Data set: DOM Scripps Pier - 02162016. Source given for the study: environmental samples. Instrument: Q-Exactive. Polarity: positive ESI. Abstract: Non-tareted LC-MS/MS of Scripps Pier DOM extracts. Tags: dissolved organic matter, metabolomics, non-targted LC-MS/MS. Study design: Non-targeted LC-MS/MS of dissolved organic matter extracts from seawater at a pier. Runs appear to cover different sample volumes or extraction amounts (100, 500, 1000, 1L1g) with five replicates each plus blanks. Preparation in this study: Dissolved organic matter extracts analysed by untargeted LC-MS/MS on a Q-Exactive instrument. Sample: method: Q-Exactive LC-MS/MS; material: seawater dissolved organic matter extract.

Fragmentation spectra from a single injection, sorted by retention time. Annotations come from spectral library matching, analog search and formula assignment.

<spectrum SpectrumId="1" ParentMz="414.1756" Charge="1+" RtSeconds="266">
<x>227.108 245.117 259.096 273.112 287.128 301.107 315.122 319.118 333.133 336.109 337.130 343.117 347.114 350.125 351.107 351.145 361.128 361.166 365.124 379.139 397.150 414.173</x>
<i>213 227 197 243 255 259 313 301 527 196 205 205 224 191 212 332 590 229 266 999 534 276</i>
<annotation>"" "C15H17O3+" "" "C16H17O4+" "C17H19O4+" "C17H17O5+" "C18H19O5+ loss of CH9NO4" "C17H19O6+ loss of C2H9NO3" "C18H21O6+ loss of CH7NO3" "C16H18NO7+ loss of C3H10O2" "C17H21O7+ loss of C2H7NO2" "C19H19O6+ loss of H9NO3" "C18H19O7+ loss of CH9NO2" "" "C17H19O8+ loss of C2H9NO" "C18H23O7+ loss of CH5NO2" "C19H21O7+ loss of 2 H2O + NH3" "" "C18H21O8+ loss of CH7NO" "C19H23O8+ loss of H2O + NH3" "C19H25O9+ loss of NH3" "C19H28NO9+ (precursor)"</annotation>
</spectrum>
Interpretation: Ion C19H28NO9+, likely [M+NH4]+ of C19H24O9; structure open. (p = 0.96)

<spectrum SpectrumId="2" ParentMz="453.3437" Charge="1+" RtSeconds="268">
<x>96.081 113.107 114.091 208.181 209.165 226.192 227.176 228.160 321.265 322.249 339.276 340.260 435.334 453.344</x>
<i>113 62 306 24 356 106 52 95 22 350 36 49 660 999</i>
<annotation>"C6H10N+" "C6H13N2+" "C6H12NO+" "" "C12H21N2O+" "C12H24N3O+" "C12H23N2O2+" "C12H22NO3+" "" "C18H32N3O2+" "C18H35N4O2+" "C18H34N3O3+" "C24H43N4O3+ loss of H2O" "C24H45N4O4+ (precursor)"</annotation>
</spectrum>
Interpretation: Composition C24H45N4O4+; not identified further. (p = 0.99)

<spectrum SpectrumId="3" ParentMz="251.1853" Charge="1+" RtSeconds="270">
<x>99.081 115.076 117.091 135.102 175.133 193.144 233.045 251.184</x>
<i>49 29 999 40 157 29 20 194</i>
<annotation>"C6H11O+" "" "C6H13O2+" "" "C9H19O3+ loss of C3H8O2" "" "" "C12H27O5+ (precursor)"</annotation>
</spectrum>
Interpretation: Ion C12H27O5+, likely [M+H]+ of C12H26O5; structure open. Class: Organooxygen compounds. (p = 0.99).
Candidates for C12H26O5 [M+H]+, with the chance of each: CC(O)COCC(C)OC(C)COCC(C)O, p=0.29 | Tetrapropylene glycol, CC(O)COC(C)COC(C)COC(C)CO, p=0.18 | CC(O)COC(C)COCC(C)OCC(C)O, p=0.17 | 1-[2-[2-(2-hydroxypropoxy)propoxy]propoxy]propan-2-ol, CC(O)COCC(C)OCC(C)OCC(C)O, p=0.09 | 3-[3-[3-(3-hydroxypropoxy)propoxy]propoxy]propan-1-ol, OCCCOCCCOCCCOCCCO, p=0.09 | none of these, p=0.18

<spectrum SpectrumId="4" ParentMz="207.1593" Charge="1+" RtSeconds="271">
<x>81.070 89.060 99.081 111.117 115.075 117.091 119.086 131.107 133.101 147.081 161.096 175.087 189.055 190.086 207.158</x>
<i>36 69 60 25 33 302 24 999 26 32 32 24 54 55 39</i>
<annotation>"" "C4H9O2+" "C6H11O+" "" "" "C6H13O2+ loss of C4H10O2" "" "C7H15O2+ loss of C3H8O2" "" "" "" "" "" "" "C10H23O4+ (precursor)"</annotation>
</spectrum>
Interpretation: Ion C10H23O4+, likely [M+H]+ of C10H22O4; structure open. (p = 0.96)

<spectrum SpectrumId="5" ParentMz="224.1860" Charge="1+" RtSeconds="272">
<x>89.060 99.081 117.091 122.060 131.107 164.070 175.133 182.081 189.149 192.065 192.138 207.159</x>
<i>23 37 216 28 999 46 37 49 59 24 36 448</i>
<annotation>"" "" "C6H13O2+" "" "C7H15O2+ loss of C3H11NO2" "" "" "" "C10H21O3+ loss of H2O + NH3" "" "" "C10H23O4+ loss of NH3"</annotation>
</spectrum>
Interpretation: Ion C10H26NO4+, likely [M+NH4]+ of C10H22O4; structure open. (p = 0.98).
Candidates for C10H22O4 [M+NH4]+, with the chance of each: COCC(C)OCC(C)OCC(C)O, p=0.08 | 3-[3-(3-methoxypropoxy)propoxy]propan-1-ol, COCCCOCCCOCCCO, p=0.07 | 1-[1-(2-methoxypropoxy)propan-2-yloxy]propan-2-ol, COC(C)COCC(C)OCC(C)O, p=0.07 | 1-[2-(2-methoxypropoxy)propoxy]propan-2-ol, COC(C)COC(C)COCC(C)O, p=0.03 | none of these, p=0.75

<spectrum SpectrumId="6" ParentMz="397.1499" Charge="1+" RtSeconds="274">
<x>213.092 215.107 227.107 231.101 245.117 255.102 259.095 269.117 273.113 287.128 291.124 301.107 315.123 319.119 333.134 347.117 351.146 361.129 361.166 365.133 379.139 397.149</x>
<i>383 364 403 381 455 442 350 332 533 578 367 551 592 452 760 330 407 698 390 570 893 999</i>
<annotation>"C14H13O2+" "C14H15O2+" "C15H15O2+" "C14H15O3+" "C15H17O3+" "C16H15O3+" "" "C17H17O3+" "C16H17O4+" "C17H19O4+" "C16H19O5+" "C17H17O5+ loss of C2H8O4" "C18H19O5+ loss of CH6O4" "" "C18H21O6+ loss of CH2O2 + H2O" "" "" "C19H21O7+ loss of 2 H2O" "" "" "C19H23O8+ loss of H2O" "C19H25O9+ (precursor)"</annotation>
</spectrum>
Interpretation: Composition C19H25O9+; not identified further. (p = 0.99)

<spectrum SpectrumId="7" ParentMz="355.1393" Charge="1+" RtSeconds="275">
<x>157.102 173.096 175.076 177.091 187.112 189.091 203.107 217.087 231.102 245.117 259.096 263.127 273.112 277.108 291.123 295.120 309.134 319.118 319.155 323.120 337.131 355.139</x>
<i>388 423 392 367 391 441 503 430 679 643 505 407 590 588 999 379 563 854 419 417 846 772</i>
<annotation>"C12H13+" "C12H13O+" "C11H11O2+" "C11H13O2+" "C13H15O+" "C12H13O2+" "C13H15O2+" "C13H13O3+" "C14H15O3+" "C15H17O3+" "C15H15O4+ loss of C2H8O4" "" "C16H17O4+ loss of CH6O4" "C15H17O5+ loss of C2H6O3" "C16H19O5+ loss of CH2O2 + H2O" "" "C16H21O6+ loss of CH2O2" "C17H19O6+ loss of 2 H2O" "" "" "" "C17H23O8+ (precursor)"</annotation>
</spectrum>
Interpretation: Ion C17H23O8+, likely [M+H]+ of C17H22O8; structure open. (p = 0.92)

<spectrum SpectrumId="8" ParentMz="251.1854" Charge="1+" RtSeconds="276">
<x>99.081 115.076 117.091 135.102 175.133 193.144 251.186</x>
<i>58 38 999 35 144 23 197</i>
<annotation>"C6H11O+" "" "C6H13O2+" "" "C9H19O3+ loss of C3H8O2" "" "C12H27O5+ (precursor)"</annotation>
</spectrum>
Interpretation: Composition C12H27O5+; not identified further. (p = 1.00)

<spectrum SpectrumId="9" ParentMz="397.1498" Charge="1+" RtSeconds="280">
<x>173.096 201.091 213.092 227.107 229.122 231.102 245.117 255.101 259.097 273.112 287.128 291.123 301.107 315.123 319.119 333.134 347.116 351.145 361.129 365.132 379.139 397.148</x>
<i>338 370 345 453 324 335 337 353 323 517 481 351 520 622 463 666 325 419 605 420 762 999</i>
<annotation>"C12H13O+" "C13H13O2+" "C14H13O2+" "C15H15O2+" "C15H17O2+" "C14H15O3+" "C15H17O3+" "C16H15O3+" "C15H15O4+" "C16H17O4+" "C17H19O4+" "C16H19O5+" "C17H17O5+ loss of C2H8O4" "C18H19O5+ loss of CH6O4" "C17H19O6+ loss of C2H6O3" "C18H21O6+ loss of CH2O2 + H2O" "" "C18H23O7+ loss of CH2O2" "C19H21O7+ loss of 2 H2O" "" "C19H23O8+ loss of H2O" "C19H25O9+ (precursor)"</annotation>
</spectrum>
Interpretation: Composition C19H25O9+; not identified further. (p = 1.00)

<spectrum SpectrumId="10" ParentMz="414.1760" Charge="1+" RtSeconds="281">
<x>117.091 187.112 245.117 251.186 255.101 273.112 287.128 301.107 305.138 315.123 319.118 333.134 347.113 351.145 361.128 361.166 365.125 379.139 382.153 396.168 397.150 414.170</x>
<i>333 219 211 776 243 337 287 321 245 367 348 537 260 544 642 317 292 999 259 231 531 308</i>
<annotation>"C6H13O2+" "C13H15O+" "C15H17O3+" "" "C16H15O3+" "C16H17O4+" "C17H19O4+" "C17H17O5+" "C17H21O5+" "C18H19O5+ loss of CH9NO4" "C17H19O6+ loss of C2H9NO3" "C18H21O6+ loss of CH7NO3" "C18H19O7+ loss of CH9NO2" "C18H23O7+ loss of CH5NO2" "C19H21O7+ loss of 2 H2O + NH3" "" "" "C19H23O8+ loss of H2O + NH3" "" "" "C19H25O9+ loss of NH3" ""</annotation>
</spectrum>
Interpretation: Ion C19H28NO9+, likely [M+NH4]+ of C19H24O9; structure open. (p = 0.93)

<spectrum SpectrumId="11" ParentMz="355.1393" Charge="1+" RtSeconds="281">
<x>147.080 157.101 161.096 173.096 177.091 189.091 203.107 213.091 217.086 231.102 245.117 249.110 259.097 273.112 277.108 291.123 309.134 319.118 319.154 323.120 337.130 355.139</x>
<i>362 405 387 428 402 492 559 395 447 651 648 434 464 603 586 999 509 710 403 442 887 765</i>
<annotation>"C10H11O+" "C12H13+" "C11H13O+" "C12H13O+" "C11H13O2+" "C12H13O2+" "C13H15O2+" "C14H13O2+" "C13H13O3+" "C14H15O3+" "C15H17O3+" "" "C15H15O4+ loss of C2H8O4" "C16H17O4+ loss of CH6O4" "C15H17O5+ loss of C2H6O3" "C16H19O5+ loss of CH2O2 + H2O" "C16H21O6+ loss of CH2O2" "C17H19O6+ loss of 2 H2O" "" "" "C17H21O7+ loss of H2O" "C17H23O8+ (precursor)"</annotation>
</spectrum>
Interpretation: Ion C17H23O8+, likely [M+H]+ of C17H22O8; structure open. (p = 0.93)

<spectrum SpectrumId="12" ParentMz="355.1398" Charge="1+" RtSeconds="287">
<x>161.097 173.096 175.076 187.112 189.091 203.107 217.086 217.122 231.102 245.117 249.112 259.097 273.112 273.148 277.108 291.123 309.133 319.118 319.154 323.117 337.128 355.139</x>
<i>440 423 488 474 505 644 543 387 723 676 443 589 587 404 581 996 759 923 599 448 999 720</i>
<annotation>"C11H13O+" "C12H13O+" "C11H11O2+" "C13H15O+" "C12H13O2+" "C13H15O2+" "C13H13O3+" "C14H17O2+" "C14H15O3+" "C15H17O3+" "C14H17O4+" "C15H15O4+ loss of C2H8O4" "C16H17O4+ loss of CH6O4" "" "C15H17O5+ loss of C2H6O3" "C16H19O5+ loss of CH2O2 + H2O" "C16H21O6+ loss of CH2O2" "C17H19O6+ loss of 2 H2O" "" "" "C17H21O7+ loss of H2O" "C17H23O8+ (precursor)"</annotation>
</spectrum>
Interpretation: Ion C17H23O8+, likely [M+H]+ of C17H22O8; structure open. (p = 0.92)

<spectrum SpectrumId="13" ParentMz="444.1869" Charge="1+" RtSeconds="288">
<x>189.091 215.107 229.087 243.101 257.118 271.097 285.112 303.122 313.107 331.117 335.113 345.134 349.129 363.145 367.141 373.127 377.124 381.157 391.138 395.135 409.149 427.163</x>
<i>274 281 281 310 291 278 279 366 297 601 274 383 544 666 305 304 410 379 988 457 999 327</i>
<annotation>"C12H13O2+" "C14H15O2+" "C14H13O3+" "C15H15O3+" "" "" "C17H17O4+" "C17H19O5+" "C18H17O5+" "C18H19O6+" "C17H19O7+" "C19H21O6+ loss of CH9NO4" "C18H21O7+ loss of C2H9NO3" "C19H23O7+ loss of CH7NO3" "" "C20H21O7+ loss of H9NO3" "C19H21O8+ loss of CH9NO2" "" "C20H23O8+ loss of 2 H2O + NH3" "C19H23O9+ loss of CH7NO" "C20H25O9+ loss of H2O + NH3" ""</annotation>
</spectrum>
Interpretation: Ion C20H30NO10+, likely [M+NH4]+ of C20H26O10; structure open. (p = 0.95)

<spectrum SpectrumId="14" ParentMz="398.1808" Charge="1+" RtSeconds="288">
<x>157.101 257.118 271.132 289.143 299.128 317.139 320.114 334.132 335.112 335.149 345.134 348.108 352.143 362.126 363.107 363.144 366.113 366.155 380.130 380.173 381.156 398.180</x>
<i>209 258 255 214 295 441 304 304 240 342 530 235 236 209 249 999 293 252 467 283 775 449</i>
<annotation>"C12H13+" "C16H17O3+" "" "C17H21O4+" "C18H19O4+ loss of CH9NO4" "C18H21O5+ loss of CH7NO3" "C16H18NO6+ loss of C3H10O2" "" "C17H19O7+ loss of C2H9NO" "C18H23O6+ loss of CH5NO2" "C19H21O6+ loss of 2 H2O + NH3" "" "" "" "" "C19H23O7+ loss of H2O + NH3" "" "C18H24NO7+ loss of CH4O" "" "" "" "C19H28NO8+ (precursor)"</annotation>
</spectrum>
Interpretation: Composition C19H28NO8+; not identified further. (p = 1.00)

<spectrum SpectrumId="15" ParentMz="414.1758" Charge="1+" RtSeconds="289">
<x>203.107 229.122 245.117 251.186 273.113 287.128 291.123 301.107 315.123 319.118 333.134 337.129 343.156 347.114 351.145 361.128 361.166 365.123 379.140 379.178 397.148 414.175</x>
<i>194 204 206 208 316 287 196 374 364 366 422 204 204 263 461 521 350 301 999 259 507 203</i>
<annotation>"C13H15O2+" "C15H17O2+" "C15H17O3+" "" "C16H17O4+" "C17H19O4+" "C16H19O5+" "C17H17O5+" "C18H19O5+ loss of CH9NO4" "C17H19O6+ loss of C2H9NO3" "C18H21O6+ loss of CH7NO3" "C17H21O7+ loss of C2H7NO2" "" "C18H19O7+ loss of CH9NO2" "C18H23O7+ loss of CH5NO2" "C19H21O7+ loss of 2 H2O + NH3" "" "C18H21O8+ loss of CH7NO" "C19H23O8+ loss of H2O + NH3" "" "C19H25O9+ loss of NH3" "C19H28NO9+ (precursor)"</annotation>
</spectrum>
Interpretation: Ion C19H28NO9+, likely [M+NH4]+ of C19H24O9; structure open. (p = 0.95)

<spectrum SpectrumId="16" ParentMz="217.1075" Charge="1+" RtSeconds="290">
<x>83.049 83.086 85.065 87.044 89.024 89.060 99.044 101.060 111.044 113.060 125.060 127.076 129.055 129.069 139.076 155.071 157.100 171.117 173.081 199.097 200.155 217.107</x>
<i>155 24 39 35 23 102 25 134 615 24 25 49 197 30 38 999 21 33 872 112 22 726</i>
<annotation>"C5H7O+" "" "" "" "" "C4H9O2+" "" "C5H9O2+" "C6H7O2+" "" "" "C7H11O2+ loss of C3H6O3" "C6H9O3+ loss of C4H8O2" "" "" "C8H11O3+ loss of C2H6O2" "" "" "C8H13O4+ loss of C2H4O" "C10H15O4+ loss of H2O" "" "C10H17O5+ (precursor)"</annotation>
</spectrum>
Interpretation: Composition C10H17O5+; not identified further. Possibly formed in the source. (p = 0.99)

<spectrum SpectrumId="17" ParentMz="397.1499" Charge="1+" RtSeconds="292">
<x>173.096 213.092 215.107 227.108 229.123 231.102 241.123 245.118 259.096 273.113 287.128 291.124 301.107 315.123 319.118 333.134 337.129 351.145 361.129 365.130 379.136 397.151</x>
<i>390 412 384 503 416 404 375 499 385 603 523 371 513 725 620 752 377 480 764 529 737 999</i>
<annotation>"C12H13O+" "C14H13O2+" "C14H15O2+" "C15H15O2+" "C15H17O2+" "C14H15O3+" "C16H17O2+" "C15H17O3+" "" "C16H17O4+" "C17H19O4+" "C16H19O5+" "C17H17O5+ loss of C2H8O4" "C18H19O5+ loss of CH6O4" "C17H19O6+ loss of C2H6O3" "C18H21O6+ loss of CH2O2 + H2O" "C17H21O7+ loss of C2H4O2" "C18H23O7+ loss of CH2O2" "C19H21O7+ loss of 2 H2O" "" "" "C19H25O9+ (precursor)"</annotation>
</spectrum>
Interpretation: Ion C19H25O9+, likely [M+H]+ of C19H24O9; structure open. (p = 0.95)

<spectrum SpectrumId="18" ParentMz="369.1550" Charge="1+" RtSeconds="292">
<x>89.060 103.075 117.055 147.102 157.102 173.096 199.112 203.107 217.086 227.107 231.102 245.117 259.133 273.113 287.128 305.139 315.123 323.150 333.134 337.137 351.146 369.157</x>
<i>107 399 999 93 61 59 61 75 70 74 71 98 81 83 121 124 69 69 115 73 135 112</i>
<annotation>"C4H9O2+" "C5H11O2+" "C5H9O3+" "C7H15O3+" "C12H13+" "C12H13O+" "C14H15O+" "C13H15O2+" "C13H13O3+" "C15H15O2+" "C14H15O3+" "C15H17O3+" "C16H19O3+" "C16H17O4+ loss of C2H8O4" "C17H19O4+ loss of CH6O4" "C17H21O5+ loss of CH2O2 + H2O" "C18H19O5+ loss of 3 H2O" "C17H23O6+ loss of CH2O2" "C18H21O6+ loss of 2 H2O" "" "C18H23O7+ loss of H2O" "C18H25O8+ (precursor)"</annotation>
</spectrum>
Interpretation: Best ion formula, uncertain: C18H25O8+. (p = 0.88)

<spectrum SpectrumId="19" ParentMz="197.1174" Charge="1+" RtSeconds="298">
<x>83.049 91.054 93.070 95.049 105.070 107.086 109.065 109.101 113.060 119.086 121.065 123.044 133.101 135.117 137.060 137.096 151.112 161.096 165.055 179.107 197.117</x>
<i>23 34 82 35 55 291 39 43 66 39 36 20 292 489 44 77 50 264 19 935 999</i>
<annotation>"C5H7O+" "C7H7+" "C7H9+" "C6H7O+" "C8H9+ loss of C3H8O3" "C8H11+ loss of C3H6O3" "C7H9O+ loss of C4H8O2" "C8H13+ loss of C3H4O3" "C6H9O2+ loss of C5H8O" "C9H11+ loss of C2H6O3" "C8H9O+ loss of C3H8O2" "C7H7O2+ loss of C4H10O" "C10H13+ loss of CH2O2 + H2O" "C10H15+ loss of CH2O3" "C8H9O2+ loss of C3H8O" "C9H13O+ loss of C2H4O2" "C10H15O+ loss of CH2O2" "C11H13O+ loss of 2 H2O" "" "C11H15O2+ loss of H2O" "C11H17O3+ (precursor)"</annotation>
</spectrum>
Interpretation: Level 2: Loliolide | C11H16O3 | [M+H]+ | C1(=O)C=C2C(C)(C)CC(O)CC2(C)O1

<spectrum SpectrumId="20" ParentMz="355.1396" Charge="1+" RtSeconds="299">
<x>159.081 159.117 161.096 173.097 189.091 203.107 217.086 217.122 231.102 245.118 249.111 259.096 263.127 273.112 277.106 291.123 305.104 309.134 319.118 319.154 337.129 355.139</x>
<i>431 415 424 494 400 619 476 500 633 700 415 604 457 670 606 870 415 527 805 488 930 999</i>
<annotation>"C11H11O+" "C12H15+" "C11H13O+" "C12H13O+" "C12H13O2+" "C13H15O2+" "C13H13O3+" "C14H17O2+" "C14H15O3+" "C15H17O3+" "" "C15H15O4+ loss of C2H8O4" "C15H19O4+ loss of C2H4O4" "C16H17O4+ loss of CH6O4" "" "C16H19O5+ loss of CH2O2 + H2O" "" "C16H21O6+ loss of CH2O2" "C17H19O6+ loss of 2 H2O" "" "C17H21O7+ loss of H2O" "C17H23O8+ (precursor)"</annotation>
</spectrum>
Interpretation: Ion C17H23O8+, likely [M+H]+ of C17H22O8; structure open. (p = 0.93)

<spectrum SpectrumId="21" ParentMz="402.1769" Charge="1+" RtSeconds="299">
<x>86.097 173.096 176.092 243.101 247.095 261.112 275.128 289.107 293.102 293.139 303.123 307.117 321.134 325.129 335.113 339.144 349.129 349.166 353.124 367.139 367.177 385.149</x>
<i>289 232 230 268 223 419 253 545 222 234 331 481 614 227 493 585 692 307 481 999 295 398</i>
<annotation>"" "C12H13O+" "C7H14NO4+" "C15H15O3+" "" "C15H17O4+" "C16H19O4+" "C16H17O5+" "C15H17O6+" "C16H21O5+" "C17H19O5+ loss of CH9NO4" "C16H19O6+ loss of C2H9NO3" "C17H21O6+ loss of CH7NO3" "C16H21O7+ loss of C2H7NO2" "C17H19O7+ loss of CH9NO2" "C17H23O7+ loss of CH5NO2" "C18H21O7+ loss of 2 H2O + NH3" "" "C17H21O8+ loss of CH7NO" "C18H23O8+ loss of H2O + NH3" "" "C18H25O9+ loss of NH3"</annotation>
</spectrum>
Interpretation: Composition C18H28NO9+; not identified further. (p = 1.00)

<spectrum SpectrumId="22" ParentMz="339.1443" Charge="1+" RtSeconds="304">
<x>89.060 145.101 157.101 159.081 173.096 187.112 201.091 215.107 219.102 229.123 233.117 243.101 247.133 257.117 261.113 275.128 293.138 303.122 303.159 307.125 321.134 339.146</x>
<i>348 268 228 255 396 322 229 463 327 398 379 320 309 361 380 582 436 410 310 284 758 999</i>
<annotation>"C4H9O2+" "C11H13+" "C12H13+" "C11H11O+" "C12H13O+" "C13H15O+" "C13H13O2+" "C14H15O2+" "C13H15O3+" "C15H17O2+" "C14H17O3+" "C15H15O3+ loss of C2H8O4" "C15H19O3+ loss of C2H4O4" "C16H17O3+ loss of CH6O4" "C15H17O4+ loss of C2H6O3" "C16H19O4+ loss of CH2O2 + H2O" "C16H21O5+ loss of CH2O2" "C17H19O5+ loss of 2 H2O" "" "" "C17H21O6+ loss of H2O" "C17H23O7+ (precursor)"</annotation>
</spectrum>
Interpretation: Ion C17H23O7+, likely [M+H]+ of C17H22O7; structure open. (p = 0.94)

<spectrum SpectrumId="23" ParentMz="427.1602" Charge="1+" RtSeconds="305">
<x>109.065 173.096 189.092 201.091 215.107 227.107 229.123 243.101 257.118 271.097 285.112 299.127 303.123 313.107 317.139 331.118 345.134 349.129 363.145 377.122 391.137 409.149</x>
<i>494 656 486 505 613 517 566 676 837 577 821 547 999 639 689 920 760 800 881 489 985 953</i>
<annotation>"C7H9O+" "C12H13O+" "C12H13O2+" "C13H13O2+" "C14H15O2+" "C15H15O2+" "C15H17O2+" "C15H15O3+" "C16H17O3+" "" "C17H17O4+" "C18H19O4+" "C17H19O5+" "C18H17O5+" "C18H21O5+" "C18H19O6+ loss of C2H8O4" "C19H21O6+ loss of CH6O4" "C18H21O7+ loss of C2H6O3" "C19H23O7+ loss of CH2O2 + H2O" "" "" "C20H25O9+ loss of H2O"</annotation>
</spectrum>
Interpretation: Ion C20H27O10+, likely [M+H]+ of C20H26O10; structure open. (p = 0.96)

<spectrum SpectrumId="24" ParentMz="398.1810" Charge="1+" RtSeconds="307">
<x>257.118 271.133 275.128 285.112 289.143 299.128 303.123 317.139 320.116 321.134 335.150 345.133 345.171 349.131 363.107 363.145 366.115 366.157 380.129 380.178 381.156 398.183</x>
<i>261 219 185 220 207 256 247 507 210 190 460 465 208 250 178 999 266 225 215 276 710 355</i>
<annotation>"C16H17O3+" "C17H19O3+" "C16H19O4+" "C17H17O4+" "C17H21O4+" "C18H19O4+ loss of CH9NO4" "C17H19O5+ loss of C2H9NO3" "C18H21O5+ loss of CH7NO3" "" "C17H21O6+ loss of C2H7NO2" "C18H23O6+ loss of CH5NO2" "C19H21O6+ loss of 2 H2O + NH3" "" "" "" "C19H23O7+ loss of H2O + NH3" "" "" "" "" "C19H25O8+ loss of NH3" "C19H28NO8+ (precursor)"</annotation>
</spectrum>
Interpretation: Ion C19H28NO8+, likely [M+NH4]+ of C19H24O8; structure open. (p = 0.96)

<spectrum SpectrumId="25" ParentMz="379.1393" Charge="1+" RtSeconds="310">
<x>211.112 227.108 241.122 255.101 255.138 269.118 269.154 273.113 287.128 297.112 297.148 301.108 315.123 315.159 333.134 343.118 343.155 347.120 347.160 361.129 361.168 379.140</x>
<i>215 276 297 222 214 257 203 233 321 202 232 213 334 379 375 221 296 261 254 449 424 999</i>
<annotation>"C15H15O+" "C15H15O2+" "C16H17O2+" "" "C17H19O2+" "C17H17O3+" "" "C16H17O4+" "C17H19O4+ loss of C2H4O4" "C18H17O4+ loss of CH6O4" "" "C17H17O5+ loss of C2H6O3" "C18H19O5+ loss of CH2O2 + H2O" "" "C18H21O6+ loss of CH2O2" "C19H19O6+ loss of 2 H2O" "" "" "" "C19H21O7+ loss of H2O" "" "C19H23O8+ (precursor)"</annotation>
</spectrum>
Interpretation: Composition C19H23O8+; not identified further. (p = 0.99)
